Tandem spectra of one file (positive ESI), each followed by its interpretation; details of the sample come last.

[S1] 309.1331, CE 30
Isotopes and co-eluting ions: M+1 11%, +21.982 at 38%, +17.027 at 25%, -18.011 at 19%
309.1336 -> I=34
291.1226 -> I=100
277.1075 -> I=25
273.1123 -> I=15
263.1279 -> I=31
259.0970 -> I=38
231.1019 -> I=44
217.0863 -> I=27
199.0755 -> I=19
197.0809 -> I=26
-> Likely formula C16H20O6 ([M+H]+, ion C16H21O6+). Class: Prenol lipids. (p = 0.95). Retention 14.0 min.
Peak assignments: 197.0809 C10H13O4+ | 199.0755 C13H11O2+ | 217.0863 C13H13O3+ loss of C3H8O3 | 231.1019 C14H15O3+ loss of C2H6O3 | 259.0970 C15H15O4+ loss of CH6O2 | 263.1279 C15H19O4+ loss of CH2O2 | 273.1123 C16H17O4+ loss of 2 H2O | 277.1075 C15H17O5+ loss of CH4O | 291.1226 C16H19O5+ loss of H2O | 309.1336 C16H21O6+ precursor
Candidates for C16H20O6 [M+H]+, with the chance of each: COC1=C(OC)C(=O)C(CCC2(C)CCC(=O)O2)=C(C)C1=O (30%) | COC1=C(OC)C(=O)C(CC=C(C)CCC(=O)O)=C(C)C1=O (17%) | COCC12C(=O)C(OC)=CC(=O)C1CC=C(C)C2CC(=O)O (9%) | C=CCC1=C(C(C)(C)CC(=O)O)C(=O)C(OC)=C(OC)C1=O (4%) | something else (40%)

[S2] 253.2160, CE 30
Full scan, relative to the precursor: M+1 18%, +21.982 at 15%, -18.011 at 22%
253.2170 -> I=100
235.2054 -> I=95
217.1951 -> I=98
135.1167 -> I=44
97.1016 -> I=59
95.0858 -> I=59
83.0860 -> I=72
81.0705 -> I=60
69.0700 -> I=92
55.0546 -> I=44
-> Composition C16H29O2+; not identified further. Class: Fatty Acyls. (p = 1.00). Retention 14.0 min.
Peak assignments: 55.0546 C4H7+ | 69.0700 C5H9+ | 81.0705 C6H9+ | 83.0860 C6H11+ | 95.0858 C7H11+ | 97.1016 C7H13+ | 135.1167 C10H15+ | 217.1951 C16H25+ loss of 2 H2O | 235.2054 C16H27O+ loss of H2O | 253.2170 C16H29O2+ precursor

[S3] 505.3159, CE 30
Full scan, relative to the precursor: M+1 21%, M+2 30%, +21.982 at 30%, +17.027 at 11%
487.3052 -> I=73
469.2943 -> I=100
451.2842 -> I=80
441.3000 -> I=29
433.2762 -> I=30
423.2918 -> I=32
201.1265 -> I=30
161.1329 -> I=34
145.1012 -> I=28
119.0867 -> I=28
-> Composition C29H45O7+; not identified further. (p = 0.91). Retention 14.0 min.
Peak assignments: 145.1012 C11H13+ | 161.1329 C12H17+ | 441.3000 C28H41O4+ loss of CH2O2 + H2O | 451.2842 C29H39O4+ loss of 3 H2O | 469.2943 C29H41O5+ loss of 2 H2O | 487.3052 C29H43O6+ loss of H2O

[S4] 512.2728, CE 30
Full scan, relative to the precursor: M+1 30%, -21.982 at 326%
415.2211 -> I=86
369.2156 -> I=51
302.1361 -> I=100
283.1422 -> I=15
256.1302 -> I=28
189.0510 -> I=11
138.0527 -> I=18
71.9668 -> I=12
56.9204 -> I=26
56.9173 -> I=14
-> Likely formula C26H39N3O6 ([M+Na]+, ion C26H39N3NaO6+). Class: Carboxylic acids and derivatives. (p = 0.93). Retention 14.1 min.
Peak assignments: 138.0527 C5H9NNaO2+ | 189.0510 C6H9N2O5+ | 283.1422 C15H20N2NaO2+ | 302.1361 C15H21NNaO4+ | 369.2156 C20H30N2NaO3+ | 415.2211 C21H32N2NaO5+ loss of C5H7NO

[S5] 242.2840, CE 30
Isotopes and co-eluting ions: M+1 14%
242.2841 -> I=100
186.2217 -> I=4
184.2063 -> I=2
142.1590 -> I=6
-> Best structure, with high confidence: Tetrabutylammonium, CCCC[N+](CCCC)(CCCC)CCCC (C16H36N, [M]+). Class: Organonitrogen compounds. (p = 0.95). Retention 14.1 min.
Peak assignments: 142.1590 C9H20N+ | 184.2063 C12H26N+ loss of C4H10 | 186.2217 C12H28N+ loss of C4H8 | 242.2841 C16H36N+ precursor
Candidates for C16H36N [M]+, with the chance of each: Tetrabutylammonium, CCCC[N+](CCCC)(CCCC)CCCC (95%) | something else (5%)

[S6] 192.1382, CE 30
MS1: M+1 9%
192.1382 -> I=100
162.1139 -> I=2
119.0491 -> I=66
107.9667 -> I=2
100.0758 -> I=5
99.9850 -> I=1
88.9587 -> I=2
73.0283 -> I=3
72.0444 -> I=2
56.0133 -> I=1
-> Composition C12H18NO+; not identified further. Class: Benzene and substituted derivatives. (p = 1.00). Retention 14.1 min.
Peak assignments: 100.0758 C5H10NO+ loss of C7H8 | 119.0491 C8H7O+ loss of C4H11N | 192.1382 C12H18NO+ precursor

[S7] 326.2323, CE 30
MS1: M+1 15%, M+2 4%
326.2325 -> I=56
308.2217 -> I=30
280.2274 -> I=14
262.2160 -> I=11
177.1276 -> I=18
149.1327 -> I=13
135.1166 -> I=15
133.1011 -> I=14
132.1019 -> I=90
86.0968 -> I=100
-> Composition C18H32NO4+; not identified further. Class: Carboxylic acids and derivatives. (p = 1.00). Retention 14.1 min.
Peak assignments: 86.0968 C5H12N+ | 132.1019 C6H14NO2+ | 133.1011 C10H13+ | 135.1166 C10H15+ | 149.1327 C11H17+ | 177.1276 C12H17O+ | 262.2160 C17H28NO+ loss of CH2O2 + H2O | 280.2274 C17H30NO2+ loss of CH2O2 | 308.2217 C18H30NO3+ loss of H2O | 326.2325 C18H32NO4+ precursor

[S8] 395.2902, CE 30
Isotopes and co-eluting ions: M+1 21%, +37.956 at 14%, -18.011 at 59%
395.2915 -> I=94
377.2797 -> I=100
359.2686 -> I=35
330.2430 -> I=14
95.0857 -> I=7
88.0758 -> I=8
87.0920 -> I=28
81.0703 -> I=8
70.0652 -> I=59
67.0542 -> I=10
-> Composition C22H39N2O4+; not identified further. (p = 0.99). Retention 14.1 min.
Peak assignments: 67.0542 C5H7+ | 70.0652 C4H8N+ | 81.0703 C6H9+ | 87.0920 C4H11N2+ | 88.0758 C4H10NO+ | 95.0857 C7H11+ | 330.2430 C21H32NO2+ loss of CH7NO2 | 359.2686 C22H35N2O2+ loss of 2 H2O | 377.2797 C22H37N2O3+ loss of H2O | 395.2915 C22H39N2O4+ precursor

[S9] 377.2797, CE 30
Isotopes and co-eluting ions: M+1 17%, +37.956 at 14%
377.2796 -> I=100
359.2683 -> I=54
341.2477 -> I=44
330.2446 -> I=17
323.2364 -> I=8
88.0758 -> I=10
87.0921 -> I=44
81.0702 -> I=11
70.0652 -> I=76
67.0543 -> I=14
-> Composition C22H37N2O3+; not identified further. (p = 0.91). Retention 14.1 min.
Peak assignments: 67.0543 C5H7+ | 70.0652 C4H8N+ | 81.0702 C6H9+ | 87.0921 C4H11N2+ | 88.0758 C4H10NO+ | 377.2796 C22H37N2O3+ precursor

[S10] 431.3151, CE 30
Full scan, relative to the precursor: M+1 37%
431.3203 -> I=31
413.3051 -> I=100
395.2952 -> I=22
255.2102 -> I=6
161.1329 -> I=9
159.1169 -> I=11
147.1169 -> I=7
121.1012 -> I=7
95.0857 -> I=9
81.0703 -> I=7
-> Composition C27H43O4+; not identified further. Class: Steroids and steroid derivatives. (p = 1.00). Retention 14.1 min.
Peak assignments: 81.0703 C6H9+ | 95.0857 C7H11+ | 121.1012 C9H13+ | 147.1169 C11H15+ | 159.1169 C12H15+ | 161.1329 C12H17+ | 255.2102 C19H27+ | 395.2952 C27H39O2+ loss of 2 H2O | 413.3051 C27H41O3+ loss of H2O | 431.3203 C27H43O4+ precursor

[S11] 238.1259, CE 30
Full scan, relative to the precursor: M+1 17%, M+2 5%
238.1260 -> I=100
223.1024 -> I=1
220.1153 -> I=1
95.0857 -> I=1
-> Composition C13H20NOS+; not identified further. (p = 0.98). Retention 14.2 min.
Peak assignments: 95.0857 C7H11+ | 220.1153 C13H18NS+ loss of H2O | 223.1024 C12H17NOS+• | 238.1260 C13H20NOS+ precursor

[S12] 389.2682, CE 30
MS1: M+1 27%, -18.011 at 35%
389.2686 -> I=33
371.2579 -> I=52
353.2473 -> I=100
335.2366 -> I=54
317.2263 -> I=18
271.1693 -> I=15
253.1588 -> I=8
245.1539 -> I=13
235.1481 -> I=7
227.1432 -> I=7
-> Composition C24H37O4+; not identified further. Class: Steroids and steroid derivatives. (p = 1.00). Retention 14.2 min.
Peak assignments: 227.1432 C16H19O+ | 245.1539 C16H21O2+ | 271.1693 C18H23O2+ | 317.2263 C24H29+ loss of H8O4 | 335.2366 C24H31O+ loss of 3 H2O | 353.2473 C24H33O2+ loss of 2 H2O | 371.2579 C24H35O3+ loss of H2O | 389.2686 C24H37O4+ precursor

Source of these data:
MS platform: Thermo Q Exactive Orbitrap
Study design: Mouse intestinal contents were profiled by untargeted metabolomics to see how enterotoxigenic Bacteroides fragilis and its toxin BFT change the gut metabolome.
Preparation in this study: Intestinal contents lysed in acetonitrile/methanol/ammonium bicarbonate, proteins precipitated with methanol, dried and reconstituted; RPLC positive mode on Hypersil Gold C18, Q Exactive HF Orbitrap, 30 min gradient.
Sample: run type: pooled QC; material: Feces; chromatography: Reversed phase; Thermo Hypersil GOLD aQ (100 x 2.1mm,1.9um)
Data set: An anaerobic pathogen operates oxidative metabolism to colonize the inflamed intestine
